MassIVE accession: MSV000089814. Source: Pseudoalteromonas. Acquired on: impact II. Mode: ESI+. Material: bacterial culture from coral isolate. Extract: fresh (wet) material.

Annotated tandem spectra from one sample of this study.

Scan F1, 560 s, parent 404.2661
strong (>30%): 136.062 [C5H6N5+] 404.265 [precursor]
medium (5-30%): 137.046 [C5H5N4O+] 137.063
weak (<5%): 97.101 125.096
C21H34N5O3+; most likely C21H33N5O3 as [M+H]+. No structure assigned.
Chance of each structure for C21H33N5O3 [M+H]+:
0.20 O=C(O)CCCCCCCCCCCCCCC(=O)Nc1ncnc2nc[nH]c12 (in silico)
0.80 not listed

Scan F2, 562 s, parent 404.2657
strong (>30%): 136.062 [C5H6N5+] 404.265 [precursor]
medium (5-30%): 137.046 [C5H5N4O+]
weak (<5%): 97.101 125.096 387.238
C21H34N5O3+; most likely C21H33N5O3 as [M+H]+. No structure assigned.
Chance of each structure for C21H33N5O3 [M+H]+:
0.20 O=C(O)CCCCCCCCCCCCCCC(=O)Nc1ncnc2nc[nH]c12 (in silico)
0.80 not listed

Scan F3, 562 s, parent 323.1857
strong (>30%): 197.081 [C10H13O4+]
medium (5-30%): 151.076 [C9H11O2+] 154.063 169.085 [C9H13O3+] 182.058 198.084 321.253
weak (<5%): 82.065 94.065
C18H27O5+; most likely C18H26O5 as [M+H]+. No structure assigned.
Chance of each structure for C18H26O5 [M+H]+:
0.33 COC1=C(OC)C(=O)C(CCCCCCCCC=O)=C(C)C1=O
0.05 COc1c(O)c(C)c(CC=C(C)CCCC(C)=O)c(O)c1OC (in silico)
0.04 4-methyl-6-(2,3,4,5-tetramethoxy-6-methylphenyl)hex-4-enal, COc1c(C)c(CC=C(C)CCC=O)c(OC)c(OC)c1OC
0.58 not listed

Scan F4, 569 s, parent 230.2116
strong (>30%): 170.190 [C11H24N+] 230.211 [precursor]
medium (5-30%): 83.086 [C6H11+] 86.096 [C5H12N+] 97.101 [C7H13+] 146.118 [C7H16NO2+] 171.194
weak (<5%): 69.070 [C5H9+] 81.070 [C6H9+] 93.071 95.085 [C7H11+] 109.101 170.153
C13H28NO2+; most likely C13H27NO2 as [M+H]+. No structure assigned.

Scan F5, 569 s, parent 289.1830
strong (>30%): 95.085 [C7H11+] 271.173 [C15H27O2S+]
medium (5-30%): 67.055 [C5H7+] 79.055 [C6H7+] 81.070 [C6H9+] 83.085 [C6H11+] 93.070 [C7H9+] 107.086 [C8H11+] 109.102 [C8H13+] 121.101 [C9H13+] 187.148 [C14H19+] 189.164 [C14H21+] 272.177 273.171 289.183 [precursor]
weak (<5%): 207.175 [C14H23O+]
Best ion formula, uncertain: C15H29O3S+.

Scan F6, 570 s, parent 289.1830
strong (>30%): 95.086 [C7H11+] 271.172 [C15H27O2S+]
medium (5-30%): 67.054 [C5H7+] 79.054 [C6H7+] 81.070 [C6H9+] 83.086 [C6H11+] 91.054 [C7H7+] 93.069 [C7H9+] 105.071 [C8H9+] 107.085 [C8H11+] 109.101 [C8H13+] 121.100 187.148 [C14H19+] 189.163 [C14H21+] 272.176
weak (<5%): 123.117 [C9H15+]
Best ion formula, uncertain: C15H29O3S+.

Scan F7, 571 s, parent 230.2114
strong (>30%): 86.096 [C5H12N+] 170.190 [C11H24N+] 230.211 [precursor]
medium (5-30%): 81.070 [C6H9+] 83.085 [C6H11+] 95.086 [C7H11+] 97.101 [C7H13+] 146.117 [C7H16NO2+] 170.155 [C10H20NO+] 171.195 175.148
C13H28NO2+; most likely C13H27NO2 as [M+H]+. No structure assigned. Likely class: Carboxylic acids and derivatives.

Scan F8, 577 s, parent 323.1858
strong (>30%): 197.081 [C10H13O4+]
medium (5-30%): 94.066 151.075 [C9H11O2+] 154.063 169.086 [C9H13O3+] 182.057 198.084 321.253
weak (<5%): 82.065 220.170 238.180
C18H27O5+; most likely C18H26O5 as [M+H]+. No structure assigned.
Chance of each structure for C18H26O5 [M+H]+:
0.33 COC1=C(OC)C(=O)C(CCCCCCCCC=O)=C(C)C1=O
0.05 COc1c(O)c(C)c(CC=C(C)CCCC(C)=O)c(O)c1OC (in silico)
0.04 4-methyl-6-(2,3,4,5-tetramethoxy-6-methylphenyl)hex-4-enal, COc1c(C)c(CC=C(C)CCC=O)c(OC)c(OC)c1OC
0.58 not listed

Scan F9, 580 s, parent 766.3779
strong (>30%): 131.049 [C9H7O+] 459.256 [C19H35N6O7+]
medium (5-30%): 107.049 [C7H7O+] 132.053 214.119 [C9H16N3O3+] 225.091 [C15H13O2+] 379.201 [C23H27N2O3+] 460.260 749.349 [C38H49N6O10+] 766.375 [precursor]
weak (<5%): 72.081 105.033 197.096 [C14H13O+] 229.094 246.148 308.127 326.137 360.189
C38H52N7O10+; most likely C38H51N7O10 as [M+H]+. No structure assigned. Likely class: Peptidomimetics.
Chance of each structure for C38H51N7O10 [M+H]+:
0.09 Alterochromide A', CC(C)CC1NC(=O)C(CC(N)=O)NC(=O)C(CC(N)=O)NC(=O)C(C(C)C)NC(=O)C(NC(=O)C=CC=CC=CC=Cc2ccc(O)cc2)C(C)OC1=O
0.03 Alterochromide A, CCC(C)C1NC(=O)C(CC(N)=O)NC(=O)C(CC(N)=O)NC(=O)C(C(C)C)NC(=O)C(NC(=O)C=CC=CC=CC=Cc2ccc(O)cc2)C(C)OC1=O
0.88 not listed

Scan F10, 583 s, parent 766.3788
strong (>30%): 131.049 [C9H7O+] 459.256 [C19H35N6O7+]
medium (5-30%): 107.049 [C7H7O+] 132.052 197.095 214.119 [C9H16N3O3+] 225.090 [C15H13O2+] 379.202 [C23H27N2O3+] 460.258 749.350 [C38H49N6O10+] 766.376 [precursor]
weak (<5%): 105.033 229.093 246.144 308.128 326.136 360.188 750.349
C38H52N7O10+; most likely C38H51N7O10 as [M+H]+. No structure assigned.
Chance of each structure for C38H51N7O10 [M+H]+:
0.09 Alterochromide A', CC(C)CC1NC(=O)C(CC(N)=O)NC(=O)C(CC(N)=O)NC(=O)C(C(C)C)NC(=O)C(NC(=O)C=CC=CC=CC=Cc2ccc(O)cc2)C(C)OC1=O
0.03 Alterochromide A, CCC(C)C1NC(=O)C(CC(N)=O)NC(=O)C(CC(N)=O)NC(=O)C(C(C)C)NC(=O)C(NC(=O)C=CC=CC=CC=Cc2ccc(O)cc2)C(C)OC1=O
0.88 not listed

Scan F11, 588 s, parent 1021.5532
strong (>30%): 511.280 [C29H39N2O6+]
medium (5-30%): 420.217 438.227 [C26H32NO5+] 475.259 493.270 494.273 512.283
weak (<5%): 229.159 253.160 279.175 326.176 392.221 [C25H30NO3+] 402.207 421.220 458.234 476.259 513.286 1021.550 [precursor]
Ion formula C58H77N4O12+; adduct and structure open.

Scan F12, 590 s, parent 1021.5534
strong (>30%): 511.280 [C29H39N2O6+] 512.283
medium (5-30%): 420.218 438.228 [C26H32NO5+] 475.260 493.270 494.273
weak (<5%): 166.086 229.159 253.160 326.176 392.222 [C25H30NO3+] 402.207 421.221 458.234 476.262 513.287 1021.552 [precursor]
Ion formula C58H77N4O12+; adduct and structure open.

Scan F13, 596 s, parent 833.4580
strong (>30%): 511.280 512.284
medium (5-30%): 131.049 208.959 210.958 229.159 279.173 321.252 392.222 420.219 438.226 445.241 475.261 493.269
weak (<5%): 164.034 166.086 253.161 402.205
Not annotated.

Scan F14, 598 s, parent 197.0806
strong (>30%): 111.044 [C6H7O2+] 197.080 [precursor]
medium (5-30%): 79.054 [C6H7+] 80.062 83.049 [C5H7O+] 107.049 [C7H7O+] 108.057 [C7H8O+•] 123.080 [C8H11O+] 136.051 [C8H8O2+•] 139.039 [C7H7O3+] 151.075 [C9H11O2+] 154.062 [C8H10O3+•] 167.034 [C8H7O4+] 169.086 [C9H13O3+] 182.057 [C9H10O4+•]
weak (<5%): 137.060 [C8H9O2+] 153.055 [C8H9O3+] 164.046 [C9H8O3+•]
Ion formula C10H13O4+; adduct and structure open.

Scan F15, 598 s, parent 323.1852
strong (>30%): 197.080 [C10H13O4+]
medium (5-30%): 151.075 [C9H11O2+] 154.062 [C8H10O3+•] 169.086 [C9H13O3+] 182.057 198.084 321.253
C18H27O5+; most likely C18H26O5 as [M+H]+. No structure assigned.
Chance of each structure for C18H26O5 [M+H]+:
0.33 COC1=C(OC)C(=O)C(CCCCCCCCC=O)=C(C)C1=O
0.05 COc1c(O)c(C)c(CC=C(C)CCCC(C)=O)c(O)c1OC (in silico)
0.04 4-methyl-6-(2,3,4,5-tetramethoxy-6-methylphenyl)hex-4-enal, COc1c(C)c(CC=C(C)CCC=O)c(OC)c(OC)c1OC
0.58 not listed

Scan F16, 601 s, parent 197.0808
strong (>30%): 111.044 [C6H7O2+] 197.081 [precursor]
medium (5-30%): 79.054 [C6H7+] 80.061 83.049 [C5H7O+] 107.049 [C7H7O+] 108.057 [C7H8O+•] 123.080 [C8H11O+] 136.052 [C8H8O2+•] 137.060 [C8H9O2+] 139.039 [C7H7O3+] 151.075 [C9H11O2+] 154.062 [C8H10O3+•] 167.034 [C8H7O4+] 169.086 [C9H13O3+] 182.058 [C9H10O4+•]
weak (<5%): 94.041 [C6H6O+•] 164.047 [C9H8O3+•]
Ion formula C10H13O4+; adduct and structure open.

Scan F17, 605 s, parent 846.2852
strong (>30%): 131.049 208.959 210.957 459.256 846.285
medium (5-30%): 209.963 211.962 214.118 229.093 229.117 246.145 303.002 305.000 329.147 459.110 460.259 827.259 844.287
No annotation.

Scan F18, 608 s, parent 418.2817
strong (>30%): 136.062 [C5H6N5+] 137.046 [C5H5N4O+] 418.281 [precursor]
medium (5-30%): 139.050 401.254 [C22H33N4O3+]
weak (<5%): 97.102 [C7H13+] 125.096 [C8H13O+]
C22H36N5O3+; most likely C22H35N5O3 as [M+H]+. No structure assigned.
Chance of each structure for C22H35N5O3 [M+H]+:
0.16 O=C(O)CCCCCCCCCCCCCCCC(=O)Nc1ncnc2nc[nH]c12 (in silico)
0.07 CCCCCCCCCCCC(=O)Nc1ncnc2c1ncn2C1CCC(CO)O1
0.77 not listed

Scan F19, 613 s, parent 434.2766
strong (>30%): 152.056 [C5H6N5O+] 434.276 [precursor]
medium (5-30%): 135.030 [C5H3N4O+] 136.062 153.059
weak (<5%): 97.101 [C7H13+] 107.085 [C8H11+] 125.097 139.051 210.957 402.253 432.297
Level 3: related to the [M+H]+ ion of a known compound, C=C1C(COC(=O)CCCCCCCC)C(O)CC1n1cnc2c(=O)[nH]c(N)nc21, with +CH4 (+16.0313 Da). So [M+H]+ of C22H35N5O4. Treat the relationship as a lead only.

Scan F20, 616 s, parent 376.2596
strong (>30%): 376.259 [precursor]
medium (5-30%): 208.144 [C11H18N3O+] 209.129 [C11H17N2O2+] 218.129 [C12H16N3O+] 275.175 [C16H23N2O2+] 292.202 [C16H26N3O2+] 293.186 [C16H25N2O3+] 302.187 [C17H24N3O2+]
weak (<5%): 125.071 [C6H9N2O+] 126.054 [C6H8NO2+] 139.051 210.131 219.113 [C12H15N2O2+] 274.192 [C16H24N3O+] 276.178 294.190 303.189
Ion formula C21H34N3O3+; adduct and structure open.

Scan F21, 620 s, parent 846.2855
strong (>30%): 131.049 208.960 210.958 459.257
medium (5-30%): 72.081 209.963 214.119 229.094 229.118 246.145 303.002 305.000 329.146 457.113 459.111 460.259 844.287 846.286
Unassigned.

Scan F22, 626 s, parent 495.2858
strong (>30%): 495.285 [precursor]
medium (5-30%): 81.033 [C5H5O+] 107.049 [C7H7O+] 109.102 [C8H13+] 110.059 [C6H8NO+] 122.060 [C7H8NO+] 123.044 [C7H7O2+] 123.117 [C9H15+] 139.086 [C7H11N2O+] 140.070 [C7H10NO2+] 147.117 [C11H15+] 165.066 [C8H9N2O2+] 166.049 [C8H8NO3+] 183.077 [C8H11N2O3+] 184.061 [C8H10NO4+] 229.157 275.103 [C14H15N2O4+] 477.273 [C29H37N2O4+]
C29H39N2O5+; most likely C29H38N2O5 as [M+H]+. No structure assigned.
Chance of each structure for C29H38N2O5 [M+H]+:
0.13 Ikarugamycin epoxide, CCC1C(C)CC2C3CC4C=CC(O)=C5C(=O)NC(CCCNC(=O)C=CCC4C3C3OC3C12)C5=O
0.13 Xanthobaccin C, CCC1CC2CC3C4CC=CC(=O)NCCCC5NC(=O)C(=C5O)C(=O)C=CC4CC(=O)C3C2C1C
0.74 not listed

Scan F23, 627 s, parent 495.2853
strong (>30%): 495.285 [precursor]
medium (5-30%): 107.049 [C7H7O+] 109.029 [C6H5O2+] 109.101 [C8H13+] 121.101 [C9H13+] 122.061 [C7H8NO+] 123.044 [C7H7O2+] 133.101 [C10H13+] 140.071 [C7H10NO2+] 147.116 [C11H15+] 165.066 [C8H9N2O2+] 166.050 [C8H8NO3+] 183.077 [C8H11N2O3+] 213.163 [C16H21+] 229.159 [C16H21O+] 275.102 [C14H15N2O4+] 477.275 [C29H37N2O4+] 478.278
C29H39N2O5+; most likely C29H38N2O5 as [M+H]+. No structure assigned.
Chance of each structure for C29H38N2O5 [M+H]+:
0.13 Ikarugamycin epoxide, CCC1C(C)CC2C3CC4C=CC(O)=C5C(=O)NC(CCCNC(=O)C=CCC4C3C3OC3C12)C5=O
0.13 Xanthobaccin C, CCC1CC2CC3C4CC=CC(=O)NCCCC5NC(=O)C(=C5O)C(=O)C=CC4CC(=O)C3C2C1C
0.74 not listed

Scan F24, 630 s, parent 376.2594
strong (>30%): 376.259 [precursor]
medium (5-30%): 208.144 [C11H18N3O+] 209.128 [C11H17N2O2+] 218.129 [C12H16N3O+] 275.176 [C16H23N2O2+] 292.202 [C16H26N3O2+] 293.187 [C16H25N2O3+] 302.186 [C17H24N3O2+]
weak (<5%): 125.071 [C6H9N2O+] 126.055 [C6H8NO2+] 191.118 [C11H15N2O+] 210.113 [C11H16NO3+] 210.131 219.113 [C12H15N2O2+] 274.193 276.179 294.190 303.190
Ion formula C21H34N3O3+; adduct and structure open.

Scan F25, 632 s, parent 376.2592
strong (>30%): 376.260 [precursor]
medium (5-30%): 208.145 [C11H18N3O+] 209.129 [C11H17N2O2+] 218.129 [C12H16N3O+] 275.176 [C16H23N2O2+] 292.203 [C16H26N3O2+] 293.188 [C19H23N3+•] 302.186 [C17H24N3O2+]
weak (<5%): 125.071 [C6H9N2O+] 126.055 [C6H8NO2+] 191.118 [C11H15N2O+] 210.114 210.131 219.113 [C12H15N2O2+] 274.192 [C16H24N3O+] 276.179 294.191 303.190
Ion formula C21H34N3O3+; adduct and structure open. Likely class: Benzene and substituted derivatives.

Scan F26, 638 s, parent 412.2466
strong (>30%): 271.227 [C16H31O3+]
medium (5-30%): 95.086 [C7H11+] 128.071 [C6H10NO2+] 272.230 320.239 338.248 366.244 367.248 394.241 412.250 [precursor]
weak (<5%): 109.102 348.233
LPE 13:0, C18H38NO7P, [M+H]+; lysophosphatidylethanolamine by its class-specific fragments. Branching and the place of the chain on the backbone are not determined.

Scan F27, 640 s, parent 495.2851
strong (>30%): 495.285 [precursor]
medium (5-30%): 107.049 [C7H7O+] 109.101 [C8H13+] 121.101 [C9H13+] 122.060 [C7H8NO+] 123.044 [C7H7O2+] 139.087 [C7H11N2O+] 140.070 [C7H10NO2+] 147.117 [C11H15+] 157.099 165.066 [C8H9N2O2+] 166.050 [C8H8NO3+] 183.077 [C8H11N2O3+] 184.061 [C8H10NO4+] 229.159 [C16H21O+] 275.103 [C14H15N2O4+] 477.274 [C29H37N2O4+] 478.278
C29H39N2O5+; most likely C29H38N2O5 as [M+H]+. No structure assigned.
Chance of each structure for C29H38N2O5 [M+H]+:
0.13 Ikarugamycin epoxide, CCC1C(C)CC2C3CC4C=CC(O)=C5C(=O)NC(CCCNC(=O)C=CCC4C3C3OC3C12)C5=O
0.13 Xanthobaccin C, CCC1CC2CC3C4CC=CC(=O)NCCCC5NC(=O)C(=C5O)C(=O)C=CC4CC(=O)C3C2C1C
0.74 not listed

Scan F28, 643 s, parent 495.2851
strong (>30%): 477.275 [C29H37N2O4+] 495.285 [precursor]
medium (5-30%): 107.049 [C7H7O+] 109.101 [C8H13+] 121.101 [C9H13+] 122.060 [C7H8NO+] 123.044 [C7H7O2+] 139.087 [C7H11N2O+] 140.071 [C7H10NO2+] 147.117 [C11H15+] 165.066 [C8H9N2O2+] 166.050 [C8H8NO3+] 183.077 [C8H11N2O3+] 184.060 [C8H10NO4+] 213.163 [C16H21+] 229.159 [C16H21O+] 275.103 [C14H15N2O4+] 478.278
Ion formula C29H39N2O5+; adduct and structure open.

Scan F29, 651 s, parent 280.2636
strong (>30%): 280.263 [precursor]
medium (5-30%): 98.060 [C5H8NO+]
weak (<5%): 69.070 [C5H9+] 79.054 [C6H7+] 83.086 [C6H11+] 85.052 93.070 [C7H9+] 95.086 [C7H11+] 97.101 [C7H13+] 112.076 [C6H10NO+]
Ion formula C18H34NO+; adduct and structure open.
Chance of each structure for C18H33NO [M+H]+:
0.15 CCCCCCC=CCCCCCCCC1=NCCO1 (in silico)
0.85 not listed
